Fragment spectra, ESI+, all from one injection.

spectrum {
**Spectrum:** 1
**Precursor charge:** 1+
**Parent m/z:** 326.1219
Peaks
	57.0331[10] [C3H5O+]
	60.0441[6] [C2H6NO+]
	69.0329[25] [C4H5O+]
	85.0274[19] [C4H5O2+]
	87.0306[22]
	95.0484[10] [C6H7O+]
	97.0276[31] [C5H5O2+]
	99.0430[8] [C5H7O2+]
	107.0481[41] [C7H7O+]
	112.0386[11] [C5H6NO2+]
	119.0481[43] [C8H7O+]
	121.0642[18] [C8H9O+]
	123.0431[83] [C7H7O2+]
	127.0379[26] [C6H7O3+ (C9H13NO4 lost)]
	136.0746[86] [C8H10NO+ (C7H10O6 lost)]
	138.0539[10] [C7H8NO2+ (C8H12O5 lost)]
	143.0571[12]
	144.0644[19] [C6H10NO3+ (C9H10O4 lost)]
	146.0589[6] [C9H8NO+ (C6H12O6 lost)]
	147.0431[36] [C9H7O2+ (C6H13NO5 lost)]
	148.0746[97] [C9H10NO+ (C6H10O6 lost)]
	160.0750[13] [C10H10NO+ (C5H10O6 lost)]
	161.0672[17]
	165.0536[85] [C9H9O3+ (C6H11NO4 lost)]
	178.0849[13] [C10H12NO2+ (C5H8O5 lost)]
	182.0801[40] [C9H12NO3+ (C6H8O4 lost)]
	194.0800[23] [C10H12NO3+ (C5H8O4 lost)]
	214.0840[9] [C13H12NO2+ (C2H8O5 lost)]
	226.0836[7] [C14H12NO2+ (CH8O5 lost)]
	260.0907[11]
	262.1054[19] [C14H16NO4+ (CH2O2 + H2O lost)]
	280.1165[100] [C14H18NO5+ (CH2O2 lost)]
	308.1117[75]
	326.1215[31] [C15H20NO7+ (precursor)]
}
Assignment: Ion formula C15H20NO7+; adduct and structure open. Likely class: Carboxylic acids and derivatives. Estimated probability 1.00. Observed at 3.3 min.

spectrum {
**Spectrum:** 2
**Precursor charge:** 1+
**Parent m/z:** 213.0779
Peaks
	55.0536[2] [C4H7+ (C6H7ClN2O lost)]
	56.0490[5] [C3H6N+ (C7H8ClNO lost)]
	56.9643[6]
	70.0645[4] [C4H8N+ (C6H6ClNO lost)]
	79.0534[4] [C6H7+ (C4H7ClN2O lost)]
	81.0691[3] [C6H9+ (C4H5ClN2O lost)]
	84.9588[9]
	93.0692[3] [C7H9+ (C3H5ClN2O lost)]
	129.0693[3] [C10H9+ (H5ClN2O lost)]
	132.0429[3]
	133.0509[8] [C5H10ClN2+ (C5H4O lost)]
	134.0589[36] [C8H8NO+ (C2H6ClN lost)]
	135.0667[40]
	136.0744[7] [C8H10NO+ (C2H4ClN lost)]
	142.0041[5] [C6H5ClNO+ (C4H9N lost)]
	154.1981[3]
	156.0200[6] [C7H7ClNO+ (C3H7N lost)]
	160.0753[6]
	161.0828[3]
	166.9449[7]
	170.0356[53] [C8H9ClNO+ (C2H5N lost)]
	177.1001[8] [C10H13N2O+ (HCl lost)]
	178.1089[4]
	180.9618[5]
	184.9552[16]
	185.0278[5]
	193.8156[3]
	196.0514[8] [C10H11ClNO+ (NH3 lost)]
	198.9707[7]
	202.9669[4]
	211.0612[3]
	213.0775[100] [C10H14ClN2O+ (precursor)]
}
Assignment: Ion formula C10H14ClN2O+; adduct and structure open. Likely class: Diazinanes. May be an in-source fragment. Estimated probability 1.00. Observed at 4.3 min.

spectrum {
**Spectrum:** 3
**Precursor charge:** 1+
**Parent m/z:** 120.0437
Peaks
	55.9339[5]
	65.0380[92] [C5H5+ (C2HNO lost)]
	87.9928[3]
	92.0487[100] [C6H6N+ (CO lost)]
	106.0033[4]
	110.0592[3]
	120.0435[41] [C7H6NO+ (precursor)]
}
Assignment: Ion formula C7H6NO+; adduct and structure open. May be an in-source fragment. Estimated probability 1.00. Observed at 4.5 min.

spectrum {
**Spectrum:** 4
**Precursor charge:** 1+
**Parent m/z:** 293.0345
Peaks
	56.9644[5]
	84.9590[4]
	95.0847[4] [C7H11+ (C3H3ClN2O4S lost)]
	123.0232[6]
	134.0590[8] [C8H8NO+ (C2H6ClNO3S lost)]
	135.0673[11]
	149.0224[6] [C8H5O3+ (C2H9ClN2OS lost)]
	170.0356[16] [C8H9ClNO+ (C2H5NO3S lost)]
	177.1025[4]
	206.9653[7]
	213.0776[100] [C10H14ClN2O+ (SO3 lost)]
	293.0334[5] [C10H14ClN2O4S+ (precursor)]
}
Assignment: C10H14ClN2O4S+; most likely C10H13ClN2O4S as [M+H]+. No structure assigned. Likely class: Diazinanes. Estimated probability 0.97. Observed at 4.3 min.
Candidates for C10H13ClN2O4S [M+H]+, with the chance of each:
  O=S(=O)(O)Oc1ccc(N2CCNCC2)cc1Cl (in silico) 0.09
  O=S(=O)(O)Oc1cc(N2CCNCC2)ccc1Cl (in silico) 0.03
  none of these 0.88

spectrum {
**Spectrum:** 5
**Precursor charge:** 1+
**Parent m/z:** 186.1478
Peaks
	55.0539[5] [C4H7+ (C6H13NO2 lost)]
	56.9643[8]
	57.0696[4] [C4H9+ (C6H11NO2 lost)]
	58.0646[58] [C3H8N+ (C7H12O2 lost)]
	63.0486[3]
	67.0536[6] [C5H7+ (C5H13NO2 lost)]
	71.0484[9] [C4H7O+ (C6H13NO lost)]
	72.0801[3] [C4H10N+ (C6H10O2 lost)]
	82.0646[3] [C5H8N+ (C5H12O2 lost)]
	84.0439[2] [C4H6NO+ (C6H14O lost)]
	84.9589[10]
	85.0642[5] [C5H9O+ (C5H11NO lost)]
	95.0847[28] [C7H11+ (C3H9NO2 lost)]
	99.0432[4] [C5H7O2+ (C5H13N lost)]
	123.0797[4] [C8H11O+ (C2H9NO lost)]
	126.0548[3]
	141.0898[7] [C8H13O2+ (C2H7N lost)]
	144.0011[3]
	144.9952[3]
	168.1006[6]
	186.1478[100] [C10H20NO2+ (precursor)]
}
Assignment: C10H20NO2+; most likely C10H19NO2 as [M+H]+. No structure assigned. Estimated probability 0.90. Observed at 3.5 min.

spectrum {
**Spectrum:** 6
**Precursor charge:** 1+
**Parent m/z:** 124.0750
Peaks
	53.0381[7] [C4H5+ (C3H5NO lost)]
	55.0539[5] [C4H7+ (C3H3NO lost)]
	59.9297[27]
	59.9400[9]
	59.9980[4]
	67.0536[6] [C5H7+ (C2H3NO lost)]
	68.0488[14] [C4H6N+ (C3H4O lost)]
	78.0330[13] [C5H4N+ (C2H6O lost)]
	79.0535[41] [C6H7+ (CH3NO lost)]
	80.0487[29] [C5H6N+ (C2H4O lost)]
	81.0521[31]
	81.0570[7]
	81.0692[5] [C6H9+ (HNCO lost)]
	95.0482[9] [C6H7O+ (CH3N lost)]
	95.0543[4]
	96.0435[91] [C5H6NO+ (C2H4 lost)]
	96.0802[7] [C6H10N+ (CO lost)]
	96.0877[3]
	97.0469[7]
	106.0033[10]
	106.0642[27] [C7H8N+ (H2O lost)]
	109.0515[5]
	109.9664[4]
	112.0383[54]
	124.0747[100] [C7H10NO+ (precursor)]
}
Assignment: Ion formula C7H10NO+; adduct and structure open. Estimated probability 0.92. Observed at 4.2 min.

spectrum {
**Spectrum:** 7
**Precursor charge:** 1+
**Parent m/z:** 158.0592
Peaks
	56.0490[3]
	56.9643[7]
	57.0695[3]
	62.9287[2]
	84.9589[22]
	95.0483[3]
	98.0594[5]
	102.9695[3]
	103.0533[13] [C8H7+ (C2HNO lost)]
	112.0746[2]
	115.0534[5] [C9H7+ (HNCO lost)]
	115.9687[3]
	128.0488[2]
	129.9846[8]
	130.0641[100] [C9H8N+ (CO lost)]
	131.0675[9]
	144.0000[6]
	158.0589[38] [C10H8NO+ (precursor)]
}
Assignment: Ion formula C10H8NO+; adduct and structure open. May be an in-source fragment. Estimated probability 1.00. Observed at 3.9 min.

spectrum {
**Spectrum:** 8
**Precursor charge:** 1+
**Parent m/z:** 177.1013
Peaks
	56.9643[41]
	57.0694[4] [C4H9+ (C6H4N2O lost)]
	60.0439[4] [C2H6NO+ (C8H7N lost)]
	60.9571[14]
	67.0538[3]
	74.9746[5]
	79.0534[3]
	80.0487[28] [C5H6N+ (C5H7NO lost)]
	81.0520[26]
	81.0689[4]
	82.0554[12]
	84.0800[5] [C5H10N+ (C5H3NO lost)]
	88.9517[22]
	91.0534[4]
	95.0845[3]
	98.0592[3]
	99.0625[8]
	100.0643[6]
	105.0688[6] [C8H9+ (C2H4N2O lost)]
	106.0642[3]
	106.9624[3]
	115.0533[6] [C9H7+ (CH6N2O lost)]
	117.0562[28] [C8H7N+•]
	118.0639[5] [C8H8N+ (C2H5NO lost)]
	119.0846[3]
	120.0795[6] [C8H10N+ (C2H3NO lost)]
	130.0641[65] [C9H8N+ (CH5NO lost)]
	131.0718[3]
	132.0797[100] [C9H10N+ (CH3NO lost)]
	133.0157[3]
	148.0650[3]
	151.0252[3]
	151.0623[7]
	161.0110[3]
	169.0345[4]
	171.0126[3]
}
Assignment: Ion formula C10H13N2O+; adduct and structure open. Estimated probability 0.93. Observed at 3.5 min.
Candidates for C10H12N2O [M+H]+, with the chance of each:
  N-Formylnornicotine, O=CN1CCCC1c1cccnc1 0.11
  none of these 0.89

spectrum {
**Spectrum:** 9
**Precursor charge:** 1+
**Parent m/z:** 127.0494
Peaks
	53.0381[11]
	54.0333[27] [C3H4N+ (C2H3NO2 lost)]
	55.0173[6]
	55.0537[2]
	56.0490[24] [C3H6N+ (C2HNO2 lost)]
	56.9643[2]
	57.0331[3]
	60.9859[2]
	62.9285[15]
	67.0536[2]
	71.0484[2]
	78.9962[2]
	79.0534[3]
	80.9922[2]
	81.0327[7]
	81.0440[5] [C4H5N2+ (CH2O2 lost)]
	81.0691[6]
	82.0279[19] [C4H4NO+ (CH3NO lost)]
	84.0436[32] [C4H6NO+ (HNCO lost)]
	85.0500[3]
	97.0067[4]
	99.0023[7]
	99.0435[2]
	109.0277[4]
	109.0387[25] [C5H5N2O+ (H2O lost)]
	110.0227[74] [C5H4NO2+ (NH3 lost)]
	111.0224[3]
	113.0180[11]
	116.9652[2]
	127.0491[100] [C5H7N2O2+ (precursor)]
}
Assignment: [M+H]+ of C5H6N2O2. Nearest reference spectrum Thymine, Cc1c[nH]c(=O)[nH]c1=O; the fit is partial, so an isomer is as likely. (Diazines). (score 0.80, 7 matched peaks). Observed at 4.6 min.

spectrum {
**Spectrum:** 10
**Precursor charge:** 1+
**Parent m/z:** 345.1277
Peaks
	54.0007[3]
	65.0479[2]
	78.9550[3]
	85.0281[5] [C4H5O2+]
	91.0572[4]
	93.0529[2]
	110.0595[5] [C6H8NO+]
	141.0172[5] [C6H5O4+]
	152.0698[100] [C8H10NO2+ (C6H11NO6 lost)]
	326.9676[6]
}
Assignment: Acetaminophen glucuronide, CC(=O)Nc1ccc(OC2OC(C(=O)O)C(O)C(O)C2O)cc1 or a close isomer (C14H17NO8, [M+NH4]+). Likely class: Organooxygen compounds. Estimated probability 0.93. Observed at 4.6 min.
Candidates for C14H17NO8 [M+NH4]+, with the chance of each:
  Acetaminophen glucuronide, CC(=O)Nc1ccc(OC2OC(C(=O)O)C(O)C(O)C2O)cc1 0.93
  none of these 0.07

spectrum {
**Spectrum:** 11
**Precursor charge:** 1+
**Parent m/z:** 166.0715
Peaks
	55.9339[3]
	57.0442[11] [C2H5N2+ (C4H3N3O lost)]
	82.0393[3] [C3H4N3+ (C3H4N2O lost)]
	92.0569[3]
	94.0391[4] [C4H4N3+ (C2H4N2O lost)]
	95.0486[6]
	96.0516[10]
	101.9491[9]
	106.0034[4] [C4N3O+ (C2H8N2 lost)]
	110.0340[34] [C4H4N3O+ (C2H4N2 lost)]
	119.9593[3]
	120.0187[3]
	120.0518[7]
	120.0799[18]
	121.0502[4] [C5H5N4+ (CH3NO lost)]
	123.0659[4] [C5H7N4+ (HNCO lost)]
	124.0468[8]
	128.0445[23]
	129.0143[3]
	135.0280[4]
	138.0536[3]
	148.0377[5] [C6H4N4O+•]
	149.0447[40] [C6H5N4O+ (NH3 lost)]
	153.0396[6]
	166.0714[100] [C6H8N5O+ (precursor)]
}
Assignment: C6H8N5O+; most likely C6H7N5O as [M+H]+. No structure assigned. Estimated probability 0.97. Observed at 3.6 min.
Candidates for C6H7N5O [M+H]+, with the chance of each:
  2-(methylamino)-1,7-dihydropurin-6-one, CNc1nc2nc[nH]c2c(=O)[nH]1 0.10
  1-Methylguanine, Cn1c(N)nc2nc[nH]c2c1=O 0.03
  none of these 0.87

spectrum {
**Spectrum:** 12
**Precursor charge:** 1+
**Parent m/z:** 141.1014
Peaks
	53.0384[6] [C4H5+ (C3H8N2O lost)]
	55.0174[7] [C3H3O+ (C4H10N2 lost)]
	55.0538[41] [C4H7+ (C3H6N2O lost)]
	56.9643[18]
	57.0695[4] [C4H9+ (C3H4N2O lost)]
	67.0536[22] [C5H7+ (C2H6N2O lost)]
	70.0645[5] [C4H8N+ (C3H5NO lost)]
	71.0485[10] [C4H7O+ (C3H6N2 lost)]
	72.0801[100] [C4H10N+ (C3H3NO lost)]
	72.9366[5]
	81.0326[4]
	81.0438[5] [C4H5N2+ (C3H8O lost)]
	81.0691[11] [C6H9+ (CH4N2O lost)]
	84.9590[6]
	95.0482[19] [C6H7O+ (CH6N2 lost)]
	95.0675[4]
	95.0846[15]
	97.0644[7] [C6H9O+ (CH4N2 lost)]
	99.0025[7]
	99.9629[5]
	109.0286[4]
	113.0179[6]
	113.1066[6] [C6H13N2+ (CO lost)]
	115.0533[13]
	115.9777[4]
	123.0431[6]
	132.9739[3]
	141.1012[12] [C7H13N2O+ (precursor)]
}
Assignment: Ion formula C7H13N2O+; adduct and structure open. Estimated probability 0.95. Observed at 3.8 min.

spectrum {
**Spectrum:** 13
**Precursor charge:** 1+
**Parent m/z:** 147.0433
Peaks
	65.0380[19] [C5H5+ (C4H2O2 lost)]
	91.0534[100] [C7H7+ (C2O2 lost)]
	95.0484[3]
	103.0534[9] [C8H7+ (CO2 lost)]
	119.0482[100] [C8H7O+ (CO lost)]
	147.0431[17] [C9H7O2+ (precursor)]
}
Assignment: Ion formula C9H7O2+; adduct and structure open. May be an in-source fragment. Estimated probability 1.00. Observed at 3.0 min.

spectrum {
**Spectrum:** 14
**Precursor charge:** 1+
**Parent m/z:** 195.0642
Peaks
	55.0174[3]
	56.9643[7]
	65.0380[40] [C5H5+ (C5H6O4 lost)]
	69.0443[3]
	79.0535[6] [C6H7+ (C4H4O4 lost)]
	84.9590[45]
	89.0381[4] [C7H5+ (C3H6O4 lost)]
	91.0535[34] [C7H7+ (C3H4O4 lost)]
	93.0327[63] [C6H5O+ (C4H6O3 lost)]
	93.0691[5] [C7H9+ (C3H2O4 lost)]
	95.0484[6] [C6H7O+ (C4H4O3 lost)]
	95.0849[3]
	102.9692[9]
	107.0486[3]
	110.0354[10]
	110.0704[10]
	111.0433[87] [C6H7O2+ (C4H4O2 lost)]
	117.0330[4] [C8H5O+ (C2H6O3 lost)]
	119.0484[6] [C8H7O+ (C2H4O3 lost)]
	121.0639[6] [C8H9O+ (C2H2O3 lost)]
	125.0589[87] [C7H9O2+ (C3H2O2 lost)]
	134.0359[4]
	135.0435[5] [C8H7O2+ (C2H4O2 lost)]
	138.0654[43]
	149.0589[54] [C9H9O2+ (CH2O2 lost)]
	153.0538[100] [C8H9O3+ (C2H2O lost)]
	163.0381[5] [C9H7O3+ (CH4O lost)]
	163.0594[3]
	166.9450[28]
	167.0545[11]
	171.0258[4]
	177.0536[8] [C10H9O3+ (H2O lost)]
	180.9614[4]
	181.0106[6]
	181.0702[8]
	184.9556[21]
}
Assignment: Ion formula C10H11O4+; adduct and structure open. Estimated probability 1.00. Observed at 4.4 min.

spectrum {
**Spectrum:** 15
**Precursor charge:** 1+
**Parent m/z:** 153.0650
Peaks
	53.0381[11] [C4H5+ (C3H4N2O2 lost)]
	56.9643[10]
	67.0173[3]
	80.0488[17] [C5H6N+ (C2H3NO2 lost)]
	84.9590[61]
	88.9519[4]
	92.0487[100] [C6H6N+ (CH3NO2 lost)]
	95.0120[8] [C5H3O2+ (C2H6N2 lost)]
	102.9695[8]
	108.0436[33] [C6H6NO+ (CH3NO lost)]
	136.0386[25] [C7H6NO2+ (NH3 lost)]
	153.0653[12] [C7H9N2O2+ (precursor)]
}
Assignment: C7H9N2O2+; most likely C7H8N2O2 as [M+H]+. No structure assigned. Estimated probability 0.96. Observed at 4.0 min.
Candidates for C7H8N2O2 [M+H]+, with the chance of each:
  N1-Methyl-4-pyridone-3-carboxamide, Cn1ccc(=O)c(C(N)=O)c1 0.35
  6-methyl-4-oxo-1H-pyridine-3-carboxamide, Cc1cc(=O)c(C(N)=O)c[nH]1 0.09
  N1-Methyl-2-pyridone-5-carboxamide, Cn1cc(C(N)=O)ccc1=O 0.03
  none of these 0.53

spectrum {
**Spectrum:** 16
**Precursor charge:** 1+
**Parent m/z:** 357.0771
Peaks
	57.0697[3]
	60.0439[6] [C2H6NO+]
	61.0101[3]
	73.0461[67]
	74.0051[3]
	74.0230[19] [C2H4NO2+]
	74.0457[3]
	75.0430[9] [C3H7O2+]
	79.0209[3]
	86.0590[3]
	86.0956[3]
	88.0206[4] [C3H6NS+]
	91.0565[100] [C4H11S+]
	92.0559[4]
	93.0533[14] [C3H9O3+]
	116.0158[10] [C4H6NOS+]
	120.0108[6] [C3H6NO2S+]
	130.0486[9] [C5H8NO3+]
	134.0801[12] [C5H12NO3+]
	151.9825[17] [C3H6NO2S2+]
	156.0649[4]
	162.0208[35] [C5H8NO3S+ (C6H13NO4S lost)]
	190.0521[29] [C7H12NO3S+ (C4H9NO4S lost)]
	190.0690[4] [C7H12NO5+ (C4H9NO2S2 lost)]
	218.0465[4]
	236.0574[59] [C8H14NO5S+ (C3H7NO2S lost)]
	238.0740[5]
	270.9733[8]
	285.0080[9] [C8H13O7S2+ (C3H8N2 lost)]
	286.0080[9]
	287.0058[40]
	324.9829[4]
	342.9958[6]
}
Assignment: C11H21N2O7S2+; most likely C11H20N2O7S2 as [M+H]+. No structure assigned. Likely class: Carboxylic acids and derivatives. Estimated probability 0.97. Observed at 3.1 min.

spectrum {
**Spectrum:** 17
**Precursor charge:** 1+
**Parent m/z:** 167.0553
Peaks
	55.0285[8] [C2H3N2+ (C4H4N2O2 lost)]
	56.9642[5]
	67.0284[3]
	69.0440[7] [C3H5N2+ (C3H2N2O2 lost)]
	79.0534[5]
	84.9588[45]
	96.0547[7] [C4H6N3+ (C2HNO2 lost)]
	102.9692[6]
	124.0494[100] [C5H6N3O+ (HNCO lost)]
	142.0599[25]
	150.0285[13] [C6H4N3O2+ (NH3 lost)]
	167.0550[85] [C6H7N4O2+ (precursor)]
}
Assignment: Ion formula C6H7N4O2+; adduct and structure open. Likely class: Imidazopyrimidines. Estimated probability 1.00. Observed at 4.6 min.

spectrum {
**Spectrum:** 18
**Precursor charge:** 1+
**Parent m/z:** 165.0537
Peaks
	56.9643[9]
	65.0380[10] [C5H5+ (C4H4O3 lost)]
	67.0536[4]
	69.0693[3]
	77.0378[11] [C6H5+ (C3H4O3 lost)]
	79.0535[100] [C6H7+ (C3H2O3 lost)]
	81.0693[4] [C6H9+ (C3O3 lost)]
	83.0484[4]
	84.9589[48]
	91.0535[22] [C7H7+ (C2H2O3 lost)]
	92.0567[6]
	93.0602[6]
	93.0690[8] [C7H9+ (C2O3 lost)]
	95.0483[78] [C6H7O+ (C3H2O2 lost)]
	96.0517[21]
	97.0540[20]
	97.0631[3]
	102.9695[6]
	103.0537[4]
	105.0325[11] [C7H5O+ (C2H4O2 lost)]
	105.0438[12]
	107.0848[3]
	109.0640[4]
	111.0693[3]
	119.0481[24] [C8H7O+ (CH2O2 lost)]
	120.0514[5]
	121.0280[4]
	121.0540[23]
	121.0642[4]
	123.0431[18] [C7H7O2+ (C2H2O lost)]
	124.0472[13]
	125.0481[42]
	149.0222[21] [C8H5O3+ (CH4 lost)]
	149.0475[8]
	151.0232[11]
	152.0608[4]
}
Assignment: Ion formula C9H9O3+; adduct and structure open. Estimated probability 0.99. Observed at 3.1 min.

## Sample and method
Sample origin: Homo sapiens
Instrument: Orbitrap Fusion Lumos
Material: plasma (NIST SRM 1950)
Extract: cold ethanol protein precipitation
Method: C18 HSS T3, positive mode
Study: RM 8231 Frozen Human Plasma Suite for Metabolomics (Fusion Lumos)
